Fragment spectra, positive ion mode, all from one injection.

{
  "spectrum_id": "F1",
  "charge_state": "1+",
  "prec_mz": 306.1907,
  "peaks": [[76.022,160],[84.045,341],[101.060,294,"C5H9O2+"],[121.101,120,"C9H13+"],[125.096,129,"C8H13O+"],[130.050,160],[143.106,236,"C8H15O2+"],[149.096,404,"C10H13O+"],[207.138,1000,"C13H19O2+ loss of CH9NO4"],[225.148,365,"C13H21O3+ loss of CH7NO3"]]
}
Composition C14H28NO6+; not identified further. (p = 0.97). Retention time: 146 s.

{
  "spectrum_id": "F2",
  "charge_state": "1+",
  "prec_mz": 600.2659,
  "peaks": [[70.066,390],[84.081,84],[86.097,113],[91.055,66,"C7H7+"],[110.071,124],[136.076,184],[181.097,59],[187.075,64,"C12H11O2+"],[249.112,1000,"C14H17O4+"],[250.115,112]]
}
Composition C28H42NO13+; not identified further. Class: Lignan glycosides. (p = 0.99). Retention time: 147 s.

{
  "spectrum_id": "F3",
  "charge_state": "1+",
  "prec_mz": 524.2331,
  "peaks": [[72.081,1000],[86.097,98],[110.071,199],[129.102,240],[143.118,288],[171.113,224],[185.081,270,"C9H13O4+"],[195.101,746,"C11H15O3+"],[196.105,143],[228.134,236]]
}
Composition C22H38NO13+; not identified further. (p = 0.99). Retention time: 134 s.

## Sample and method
Sample origin: Homo sapiens
MS platform: Q Exactive
Study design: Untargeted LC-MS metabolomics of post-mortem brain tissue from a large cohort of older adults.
Material: brain tissue
Project: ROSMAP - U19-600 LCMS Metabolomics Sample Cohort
